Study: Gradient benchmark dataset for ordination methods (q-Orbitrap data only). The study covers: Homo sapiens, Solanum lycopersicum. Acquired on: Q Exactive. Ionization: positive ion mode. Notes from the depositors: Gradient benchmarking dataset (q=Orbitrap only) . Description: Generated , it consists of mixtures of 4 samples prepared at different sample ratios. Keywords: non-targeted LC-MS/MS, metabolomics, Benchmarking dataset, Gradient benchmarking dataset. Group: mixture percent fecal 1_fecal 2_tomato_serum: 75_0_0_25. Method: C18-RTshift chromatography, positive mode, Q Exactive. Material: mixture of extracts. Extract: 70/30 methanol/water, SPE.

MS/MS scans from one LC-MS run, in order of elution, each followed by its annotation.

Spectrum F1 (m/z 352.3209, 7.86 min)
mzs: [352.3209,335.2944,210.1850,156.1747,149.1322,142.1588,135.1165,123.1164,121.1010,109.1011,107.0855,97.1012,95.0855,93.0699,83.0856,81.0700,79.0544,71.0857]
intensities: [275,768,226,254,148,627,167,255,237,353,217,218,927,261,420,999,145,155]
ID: The ion is C22H42NO2+.
Peak assignments: m/z 71.0857 C5H11+ | m/z 79.0544 C6H7+ | m/z 81.0700 C6H9+ | m/z 83.0856 C6H11+ | m/z 93.0699 C7H9+ | m/z 95.0855 C7H11+ | m/z 97.1012 C7H13+ | m/z 107.0855 C8H11+ | m/z 109.1011 C8H13+ | m/z 142.1588 C9H20N+ | m/z 149.1322 C11H17+ | m/z 156.1747 C10H22N+ | m/z 210.1850 C13H24NO+ | m/z 335.2944 C22H39O2+ | m/z 352.3209 C22H42NO2+ precursor

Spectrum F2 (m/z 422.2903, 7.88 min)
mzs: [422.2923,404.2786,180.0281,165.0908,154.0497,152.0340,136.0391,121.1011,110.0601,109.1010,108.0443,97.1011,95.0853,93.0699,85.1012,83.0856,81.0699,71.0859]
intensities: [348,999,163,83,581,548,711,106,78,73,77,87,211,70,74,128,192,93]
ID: The ion is C24H40NO5+. Class: Benzene and substituted derivatives.
Peak assignments: m/z 71.0859 C5H11+ | m/z 81.0699 C6H9+ | m/z 83.0856 C6H11+ | m/z 85.1012 C6H13+ | m/z 93.0699 C7H9+ | m/z 95.0853 C7H11+ | m/z 97.1011 C7H13+ | m/z 108.0443 C6H6NO+ | m/z 109.1010 C8H13+ | m/z 110.0601 C6H8NO+ | m/z 136.0391 C7H6NO2+ | m/z 152.0340 C7H6NO3+ | m/z 154.0497 C7H8NO3+ | m/z 165.0908 C10H13O2+ | m/z 180.0281 C8H6NO4+ | m/z 404.2786 C24H38NO4+ | m/z 422.2923 C24H40NO5+ precursor

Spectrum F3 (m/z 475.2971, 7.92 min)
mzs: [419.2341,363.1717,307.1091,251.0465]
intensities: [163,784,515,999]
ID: C28H44O4P+; most likely C28H43O4P as [M+H]+. No structure assigned. Class: Organic phosphoric acids and derivatives.
Possible structures for C28H43O4P [M+H]+ (probability): bis(2,4-ditert-butylphenyl) hydrogen phosphate, CC(C)(C)c1ccc(OP(=O)(O)Oc2ccc(C(C)(C)C)cc2C(C)(C)C)c(C(C)(C)C)c1, p=0.36 | not listed, p=0.64
Peak assignments: m/z 251.0465 C12H12O4P+ | m/z 307.1091 C16H20O4P+ | m/z 363.1717 C20H28O4P+ | m/z 419.2341 C24H36O4P+

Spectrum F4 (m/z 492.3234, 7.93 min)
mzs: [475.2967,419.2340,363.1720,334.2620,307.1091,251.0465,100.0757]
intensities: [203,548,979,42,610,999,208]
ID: The ion is C28H47NO4P+. Class: Organic phosphoric acids and derivatives.
Peak assignments: m/z 251.0465 C12H12O4P+ | m/z 307.1091 C16H20O4P+ | m/z 363.1720 C20H28O4P+ | m/z 419.2340 C24H36O4P+ | m/z 475.2967 C28H44O4P+

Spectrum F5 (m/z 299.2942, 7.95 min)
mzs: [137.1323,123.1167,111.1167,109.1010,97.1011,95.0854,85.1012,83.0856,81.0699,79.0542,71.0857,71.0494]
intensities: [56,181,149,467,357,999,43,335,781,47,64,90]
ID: C19H39O2+; most likely C19H38O2 as [M+H]+. No structure assigned.
Possible structures for C19H38O2 [M+H]+ (probability): nonadec-10-ene-1,2-diol, CCCCCCCCC=CCCCCCCCC(O)CO, p=0.07 | 10-hydroxynonadecan-2-one, CCCCCCCCCC(O)CCCCCCCC(C)=O, p=0.05 | not listed, p=0.88
Peak assignments: m/z 71.0494 C4H7O+ | m/z 71.0857 C5H11+ | m/z 79.0542 C6H7+ | m/z 81.0699 C6H9+ | m/z 83.0856 C6H11+ | m/z 85.1012 C6H13+ | m/z 95.0854 C7H11+ | m/z 97.1011 C7H13+ | m/z 109.1010 C8H13+ | m/z 111.1167 C8H15+ | m/z 137.1323 C10H17+

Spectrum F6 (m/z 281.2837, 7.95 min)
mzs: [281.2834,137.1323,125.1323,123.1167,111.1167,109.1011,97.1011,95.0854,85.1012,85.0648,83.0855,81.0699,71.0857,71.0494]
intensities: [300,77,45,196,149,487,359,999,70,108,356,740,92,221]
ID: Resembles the [M+H]+ spectrum of FOH 18:2 (m/z 267.2682); the precursor differs by +CH2. (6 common, 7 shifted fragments) Ion C19H37O+, neutral C19H36O. Probably one more CH2 (methylated form or homolog); the site is not known. The scaffold is a hypothesis.
Peak assignments: m/z 71.0494 C4H7O+ | m/z 71.0857 C5H11+ | m/z 81.0699 C6H9+ | m/z 83.0855 C6H11+ | m/z 85.0648 C5H9O+ | m/z 85.1012 C6H13+ | m/z 95.0854 C7H11+ | m/z 97.1011 C7H13+ | m/z 109.1011 C8H13+ | m/z 111.1167 C8H15+ | m/z 125.1323 C9H17+ | m/z 137.1323 C10H17+ | m/z 281.2834 C19H37O+ precursor

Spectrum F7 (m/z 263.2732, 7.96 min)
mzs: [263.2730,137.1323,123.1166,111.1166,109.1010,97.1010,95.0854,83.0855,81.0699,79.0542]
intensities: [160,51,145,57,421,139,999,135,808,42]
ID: The ion is C19H35+.
Peak assignments: m/z 79.0542 C6H7+ | m/z 81.0699 C6H9+ | m/z 83.0855 C6H11+ | m/z 95.0854 C7H11+ | m/z 97.1010 C7H13+ | m/z 109.1010 C8H13+ | m/z 111.1166 C8H15+ | m/z 137.1323 C10H17+ | m/z 263.2730 C19H35+ precursor

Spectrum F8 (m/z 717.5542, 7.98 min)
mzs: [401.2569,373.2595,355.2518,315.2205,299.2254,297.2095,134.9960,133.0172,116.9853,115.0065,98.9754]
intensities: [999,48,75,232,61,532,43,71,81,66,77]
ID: No confident match or formula.

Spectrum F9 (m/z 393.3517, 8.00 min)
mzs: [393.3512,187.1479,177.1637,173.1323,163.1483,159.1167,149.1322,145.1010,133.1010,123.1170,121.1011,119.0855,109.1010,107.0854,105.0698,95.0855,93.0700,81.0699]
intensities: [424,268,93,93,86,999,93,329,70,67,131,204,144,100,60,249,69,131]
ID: The ion is C29H45+.
Peak assignments: m/z 81.0699 C6H9+ | m/z 93.0700 C7H9+ | m/z 95.0855 C7H11+ | m/z 105.0698 C8H9+ | m/z 107.0854 C8H11+ | m/z 109.1010 C8H13+ | m/z 119.0855 C9H11+ | m/z 145.1010 C11H13+ | m/z 149.1322 C11H17+ | m/z 159.1167 C12H15+ | m/z 163.1483 C12H19+ | m/z 173.1323 C13H17+ | m/z 177.1637 C13H21+ | m/z 187.1479 C14H19+ | m/z 393.3512 C29H45+ precursor

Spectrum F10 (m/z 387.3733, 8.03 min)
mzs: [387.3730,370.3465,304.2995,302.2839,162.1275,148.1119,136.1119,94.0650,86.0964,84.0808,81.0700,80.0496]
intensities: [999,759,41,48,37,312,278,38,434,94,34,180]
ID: The ion is C26H47N2+.
Peak assignments: m/z 80.0496 C5H6N+ | m/z 81.0700 C6H9+ | m/z 84.0808 C5H10N+ | m/z 86.0964 C5H12N+ | m/z 94.0650 C6H8N+ | m/z 136.1119 C9H14N+ | m/z 148.1119 C10H14N+ | m/z 162.1275 C11H16N+ | m/z 302.2839 C21H36N+ | m/z 304.2995 C21H38N+ | m/z 370.3465 C26H44N+ | m/z 387.3730 C26H47N2+ precursor

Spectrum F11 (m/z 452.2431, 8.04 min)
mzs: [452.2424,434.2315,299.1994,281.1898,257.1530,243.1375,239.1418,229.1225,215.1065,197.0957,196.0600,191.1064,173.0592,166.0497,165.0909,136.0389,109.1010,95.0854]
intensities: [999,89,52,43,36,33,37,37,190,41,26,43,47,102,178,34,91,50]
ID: The ion is C27H34NO5+.
Peak assignments: m/z 95.0854 C7H11+ | m/z 109.1010 C8H13+ | m/z 136.0389 C7H6NO2+ | m/z 165.0909 C10H13O2+ | m/z 166.0497 C8H8NO3+ | m/z 173.0592 C11H9O2+ | m/z 191.1064 C12H15O2+ | m/z 196.0600 C9H10NO4+ | m/z 197.0957 C14H13O+ | m/z 215.1065 C14H15O2+ | m/z 229.1225 C15H17O2+ | m/z 239.1418 C17H19O+ | m/z 243.1375 C16H19O2+ | m/z 257.1530 C17H21O2+ | m/z 281.1898 C20H25O+ | m/z 299.1994 C20H27O2+ | m/z 434.2315 C27H32NO4+ | m/z 452.2424 C27H34NO5+ precursor

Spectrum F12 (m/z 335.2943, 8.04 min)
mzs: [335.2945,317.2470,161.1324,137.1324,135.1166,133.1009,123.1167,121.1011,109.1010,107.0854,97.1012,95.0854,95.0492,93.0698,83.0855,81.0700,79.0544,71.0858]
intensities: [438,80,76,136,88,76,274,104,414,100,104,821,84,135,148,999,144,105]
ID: The ion is C22H39O2+.
Peak assignments: m/z 71.0858 C5H11+ | m/z 79.0544 C6H7+ | m/z 81.0700 C6H9+ | m/z 83.0855 C6H11+ | m/z 93.0698 C7H9+ | m/z 95.0492 C6H7O+ | m/z 95.0854 C7H11+ | m/z 97.1012 C7H13+ | m/z 107.0854 C8H11+ | m/z 109.1010 C8H13+ | m/z 137.1324 C10H17+ | m/z 161.1324 C12H17+ | m/z 335.2945 C22H39O2+ precursor

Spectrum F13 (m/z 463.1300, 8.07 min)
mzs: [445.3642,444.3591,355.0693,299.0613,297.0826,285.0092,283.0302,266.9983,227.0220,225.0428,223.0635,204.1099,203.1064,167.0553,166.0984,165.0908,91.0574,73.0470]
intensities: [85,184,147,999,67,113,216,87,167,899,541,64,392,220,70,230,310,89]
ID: The ion is C23H22F3N2O3S+.
Peak assignments: m/z 91.0574 C4H11S+ | m/z 165.0908 C10H13O2+ | m/z 203.1064 C13H15O2+ | m/z 299.0613 C16H9F2N2O2+ | m/z 355.0693 C19H10F3N2O2+

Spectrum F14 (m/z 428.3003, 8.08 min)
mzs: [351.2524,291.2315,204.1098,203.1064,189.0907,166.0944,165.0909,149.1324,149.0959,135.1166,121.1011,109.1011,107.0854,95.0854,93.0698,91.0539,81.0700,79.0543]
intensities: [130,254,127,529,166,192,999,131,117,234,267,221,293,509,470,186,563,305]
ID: Ion formula probably C23H42NO6+.
Peak assignments: m/z 79.0543 C6H7+ | m/z 81.0700 C6H9+ | m/z 91.0539 C7H7+ | m/z 93.0698 C7H9+ | m/z 95.0854 C7H11+ | m/z 107.0854 C8H11+ | m/z 109.1011 C8H13+ | m/z 149.0959 C10H13O+ | m/z 149.1324 C11H17+ | m/z 165.0909 C10H13O2+ | m/z 189.0907 C12H13O2+ | m/z 203.1064 C13H15O2+ | m/z 291.2315 C19H31O2+ | m/z 351.2524 C21H35O4+

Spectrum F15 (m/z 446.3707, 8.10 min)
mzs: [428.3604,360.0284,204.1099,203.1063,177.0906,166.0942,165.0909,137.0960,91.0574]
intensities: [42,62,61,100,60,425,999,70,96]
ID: No confident match or formula.

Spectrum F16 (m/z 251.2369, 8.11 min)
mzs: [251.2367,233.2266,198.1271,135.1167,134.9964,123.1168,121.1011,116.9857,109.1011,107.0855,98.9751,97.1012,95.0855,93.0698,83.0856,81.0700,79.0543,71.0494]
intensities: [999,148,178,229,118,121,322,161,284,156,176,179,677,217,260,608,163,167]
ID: The ion is C17H31O+.
Peak assignments: m/z 71.0494 C4H7O+ | m/z 79.0543 C6H7+ | m/z 81.0700 C6H9+ | m/z 83.0856 C6H11+ | m/z 93.0698 C7H9+ | m/z 95.0855 C7H11+ | m/z 97.1012 C7H13+ | m/z 107.0855 C8H11+ | m/z 109.1011 C8H13+ | m/z 233.2266 C17H29+ | m/z 251.2367 C17H31O+ precursor

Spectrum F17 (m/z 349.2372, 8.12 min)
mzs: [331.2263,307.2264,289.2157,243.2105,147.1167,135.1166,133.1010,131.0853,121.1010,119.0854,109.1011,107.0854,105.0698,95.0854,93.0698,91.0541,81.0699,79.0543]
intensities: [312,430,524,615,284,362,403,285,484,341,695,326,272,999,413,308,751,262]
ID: The ion is C21H33O4+.
Peak assignments: m/z 79.0543 C6H7+ | m/z 81.0699 C6H9+ | m/z 91.0541 C7H7+ | m/z 93.0698 C7H9+ | m/z 95.0854 C7H11+ | m/z 105.0698 C8H9+ | m/z 107.0854 C8H11+ | m/z 109.1011 C8H13+ | m/z 119.0854 C9H11+ | m/z 131.0853 C10H11+ | m/z 147.1167 C11H15+ | m/z 243.2105 C18H27+ | m/z 289.2157 C19H29O2+ | m/z 307.2264 C19H31O3+ | m/z 331.2263 C21H31O3+

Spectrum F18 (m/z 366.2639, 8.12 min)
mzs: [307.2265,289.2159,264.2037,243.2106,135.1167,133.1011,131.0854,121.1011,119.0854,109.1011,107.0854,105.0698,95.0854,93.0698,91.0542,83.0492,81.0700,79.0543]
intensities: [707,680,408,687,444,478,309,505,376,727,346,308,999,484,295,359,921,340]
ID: The ion is C21H36NO4+.
Peak assignments: m/z 79.0543 C6H7+ | m/z 81.0700 C6H9+ | m/z 83.0492 C5H7O+ | m/z 91.0542 C7H7+ | m/z 93.0698 C7H9+ | m/z 95.0854 C7H11+ | m/z 105.0698 C8H9+ | m/z 107.0854 C8H11+ | m/z 109.1011 C8H13+ | m/z 119.0854 C9H11+ | m/z 131.0854 C10H11+ | m/z 243.2106 C18H27+ | m/z 289.2159 C19H29O2+ | m/z 307.2265 C19H31O3+

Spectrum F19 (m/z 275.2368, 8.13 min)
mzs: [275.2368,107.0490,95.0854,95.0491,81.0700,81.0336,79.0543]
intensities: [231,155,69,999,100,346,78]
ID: The ion is C19H31O+.
Peak assignments: m/z 79.0543 C6H7+ | m/z 81.0336 C5H5O+ | m/z 81.0700 C6H9+ | m/z 95.0491 C6H7O+ | m/z 95.0854 C7H11+ | m/z 107.0490 C7H7O+ | m/z 275.2368 C19H31O+ precursor

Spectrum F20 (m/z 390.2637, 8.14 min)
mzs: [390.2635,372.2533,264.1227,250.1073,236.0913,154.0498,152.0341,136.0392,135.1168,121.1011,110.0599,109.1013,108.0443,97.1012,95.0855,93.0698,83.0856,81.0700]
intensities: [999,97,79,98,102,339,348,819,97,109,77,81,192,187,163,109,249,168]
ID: C23H36NO4+; most likely C23H35NO4 as [M+H]+. No structure assigned. Class: Benzene and substituted derivatives.
Peak assignments: m/z 81.0700 C6H9+ | m/z 83.0856 C6H11+ | m/z 93.0698 C7H9+ | m/z 95.0855 C7H11+ | m/z 97.1012 C7H13+ | m/z 108.0443 C6H6NO+ | m/z 109.1013 C8H13+ | m/z 110.0599 C6H8NO+ | m/z 136.0392 C7H6NO2+ | m/z 152.0341 C7H6NO3+ | m/z 154.0498 C7H8NO3+ | m/z 236.0913 C12H14NO4+ | m/z 250.1073 C13H16NO4+ | m/z 264.1227 C14H18NO4+ | m/z 372.2533 C23H34NO3+ | m/z 390.2635 C23H36NO4+ precursor

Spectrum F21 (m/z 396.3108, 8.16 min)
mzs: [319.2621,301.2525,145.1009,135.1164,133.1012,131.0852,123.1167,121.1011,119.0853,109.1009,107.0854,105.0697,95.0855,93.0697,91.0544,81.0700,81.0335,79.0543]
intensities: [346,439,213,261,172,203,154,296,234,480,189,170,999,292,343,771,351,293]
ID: The ion is C23H42NO4+.
Peak assignments: m/z 79.0543 C6H7+ | m/z 81.0335 C5H5O+ | m/z 81.0700 C6H9+ | m/z 91.0544 C7H7+ | m/z 93.0697 C7H9+ | m/z 95.0855 C7H11+ | m/z 105.0697 C8H9+ | m/z 107.0854 C8H11+ | m/z 109.1009 C8H13+ | m/z 119.0853 C9H11+ | m/z 131.0852 C10H11+ | m/z 145.1009 C11H13+ | m/z 301.2525 C21H33O+ | m/z 319.2621 C21H35O2+

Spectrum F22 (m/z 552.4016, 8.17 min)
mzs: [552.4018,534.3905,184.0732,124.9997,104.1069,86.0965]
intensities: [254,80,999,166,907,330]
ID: Fragments are those of a lysophosphatidylcholine. Mass fits LPC 20:0, C28H58NO7P, as [M+H]+. Branching and the place of the chain on the backbone are not determined.
Peak assignments: m/z 86.0965 C5H12N+ | m/z 104.1069 C5H14NO+ | m/z 124.9997 C2H6O4P+ | m/z 184.0732 C5H15NO4P+ | m/z 534.3905 C28H57NO6P+ | m/z 552.4018 C28H59NO7P+ precursor

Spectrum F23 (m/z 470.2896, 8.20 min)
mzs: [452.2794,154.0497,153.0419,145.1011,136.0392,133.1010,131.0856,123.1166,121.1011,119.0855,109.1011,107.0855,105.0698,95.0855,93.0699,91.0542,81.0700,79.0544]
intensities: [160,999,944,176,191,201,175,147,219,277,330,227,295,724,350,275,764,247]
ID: Ion formula probably C28H40NO5+.
Peak assignments: m/z 79.0544 C6H7+ | m/z 81.0700 C6H9+ | m/z 91.0542 C7H7+ | m/z 93.0699 C7H9+ | m/z 95.0855 C7H11+ | m/z 105.0698 C8H9+ | m/z 107.0855 C8H11+ | m/z 109.1011 C8H13+ | m/z 119.0855 C9H11+ | m/z 131.0856 C10H11+ | m/z 136.0392 C7H6NO2+ | m/z 145.1011 C11H13+ | m/z 153.0419 C7H7NO3+• | m/z 154.0497 C7H8NO3+ | m/z 452.2794 C28H38NO4+

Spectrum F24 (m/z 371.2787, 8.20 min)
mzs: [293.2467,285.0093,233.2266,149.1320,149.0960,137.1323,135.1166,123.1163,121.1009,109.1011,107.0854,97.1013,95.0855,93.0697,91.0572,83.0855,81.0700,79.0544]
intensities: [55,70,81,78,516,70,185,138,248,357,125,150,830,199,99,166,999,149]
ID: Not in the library, but it fragments like Avocadene 2-acetate (C=CCCCCCCCCCCCC(O)CC(CO)OC(C)=O) offset by +42.0106 = +C2H2O. 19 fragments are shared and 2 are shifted. Likely C21H38O5, observed as [M+H]+. The formula is firmer than the structure.
Peak assignments: m/z 79.0544 C6H7+ | m/z 81.0700 C6H9+ | m/z 83.0855 C6H11+ | m/z 93.0697 C7H9+ | m/z 95.0855 C7H11+ | m/z 97.1013 C7H13+ | m/z 107.0854 C8H11+ | m/z 109.1011 C8H13+ | m/z 137.1323 C10H17+ | m/z 149.0960 C10H13O+ | m/z 149.1320 C11H17+ | m/z 233.2266 C17H29+ | m/z 293.2467 C19H33O2+

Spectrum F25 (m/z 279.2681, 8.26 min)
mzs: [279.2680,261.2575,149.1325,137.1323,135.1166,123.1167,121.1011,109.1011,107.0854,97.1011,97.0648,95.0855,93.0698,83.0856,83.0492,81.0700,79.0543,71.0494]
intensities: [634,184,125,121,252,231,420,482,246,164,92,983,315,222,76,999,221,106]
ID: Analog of FA 20:3; mass difference -27.9949, -CO. (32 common, 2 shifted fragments) Formula C19H34O, [M+H]+. The formula is firmer than the structure.
Peak assignments: m/z 79.0543 C6H7+ | m/z 81.0700 C6H9+ | m/z 83.0492 C5H7O+ | m/z 83.0856 C6H11+ | m/z 93.0698 C7H9+ | m/z 95.0855 C7H11+ | m/z 97.0648 C6H9O+ | m/z 97.1011 C7H13+ | m/z 107.0854 C8H11+ | m/z 109.1011 C8H13+ | m/z 137.1323 C10H17+ | m/z 149.1325 C11H17+ | m/z 261.2575 C19H33+ | m/z 279.2680 C19H35O+ precursor

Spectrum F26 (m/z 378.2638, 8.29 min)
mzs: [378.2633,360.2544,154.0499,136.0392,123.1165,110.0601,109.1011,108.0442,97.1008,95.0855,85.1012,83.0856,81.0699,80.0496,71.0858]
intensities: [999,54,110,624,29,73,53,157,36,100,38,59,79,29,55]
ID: The ion is C22H36NO4+. Class: Benzene and substituted derivatives.
Peak assignments: m/z 71.0858 C5H11+ | m/z 80.0496 C5H6N+ | m/z 81.0699 C6H9+ | m/z 83.0856 C6H11+ | m/z 85.1012 C6H13+ | m/z 95.0855 C7H11+ | m/z 97.1008 C7H13+ | m/z 108.0442 C6H6NO+ | m/z 109.1011 C8H13+ | m/z 110.0601 C6H8NO+ | m/z 136.0392 C7H6NO2+ | m/z 154.0499 C7H8NO3+ | m/z 378.2633 C22H36NO4+ precursor

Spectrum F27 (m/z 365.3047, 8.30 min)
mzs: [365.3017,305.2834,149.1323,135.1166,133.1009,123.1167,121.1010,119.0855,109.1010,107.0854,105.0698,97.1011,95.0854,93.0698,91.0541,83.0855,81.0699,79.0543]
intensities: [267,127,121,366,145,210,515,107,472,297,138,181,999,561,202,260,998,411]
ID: The ion is C23H41O3+.
Peak assignments: m/z 79.0543 C6H7+ | m/z 81.0699 C6H9+ | m/z 83.0855 C6H11+ | m/z 91.0541 C7H7+ | m/z 93.0698 C7H9+ | m/z 95.0854 C7H11+ | m/z 97.1011 C7H13+ | m/z 105.0698 C8H9+ | m/z 107.0854 C8H11+ | m/z 109.1010 C8H13+ | m/z 119.0855 C9H11+ | m/z 149.1323 C11H17+ | m/z 305.2834 C21H37O+ | m/z 365.3017 C23H41O3+ precursor

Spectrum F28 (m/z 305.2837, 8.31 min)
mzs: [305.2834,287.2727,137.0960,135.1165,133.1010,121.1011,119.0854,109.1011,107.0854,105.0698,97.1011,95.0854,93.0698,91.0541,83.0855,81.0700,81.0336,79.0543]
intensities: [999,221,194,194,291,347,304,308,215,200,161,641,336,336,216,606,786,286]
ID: The ion is C21H37O+.
Peak assignments: m/z 79.0543 C6H7+ | m/z 81.0336 C5H5O+ | m/z 81.0700 C6H9+ | m/z 83.0855 C6H11+ | m/z 91.0541 C7H7+ | m/z 93.0698 C7H9+ | m/z 95.0854 C7H11+ | m/z 97.1011 C7H13+ | m/z 105.0698 C8H9+ | m/z 107.0854 C8H11+ | m/z 109.1011 C8H13+ | m/z 119.0854 C9H11+ | m/z 137.0960 C9H13O+ | m/z 287.2727 C21H35+ | m/z 305.2834 C21H37O+ precursor

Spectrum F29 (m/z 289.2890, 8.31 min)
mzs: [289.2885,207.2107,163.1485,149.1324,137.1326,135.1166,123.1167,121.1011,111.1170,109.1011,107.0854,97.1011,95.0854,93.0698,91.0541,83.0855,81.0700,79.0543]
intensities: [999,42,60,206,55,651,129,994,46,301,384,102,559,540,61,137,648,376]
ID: The ion is C21H37+.
Possible structures for C21H38O [M+H-H2O]+ (probability): 2-ethyl-3-[(2Z,5Z)-heptadeca-2,5-dienyl]oxirane, CCCCCCCCCCCC=CCC=CCC1OC1CC, p=0.07 | CCC=CCC=CCC=CC(O)CCCCCCCCCC (in silico), p=0.06 | 14-methylicos-3-en-1-yn-5-ol, C#CC=CC(O)CCCCCCCCC(C)CCCCCC, p=0.04 | 19-methylicos-3-en-1-yn-5-ol, C#CC=CC(O)CCCCCCCCCCCCCC(C)C, p=0.03 | not listed, p=0.80
Peak assignments: m/z 79.0543 C6H7+ | m/z 81.0700 C6H9+ | m/z 83.0855 C6H11+ | m/z 91.0541 C7H7+ | m/z 93.0698 C7H9+ | m/z 95.0854 C7H11+ | m/z 97.1011 C7H13+ | m/z 107.0854 C8H11+ | m/z 109.1011 C8H13+ | m/z 111.1170 C8H15+ | m/z 137.1326 C10H17+ | m/z 149.1324 C11H17+ | m/z 163.1485 C12H19+ | m/z 207.2107 C15H27+ | m/z 289.2885 C21H37+ precursor
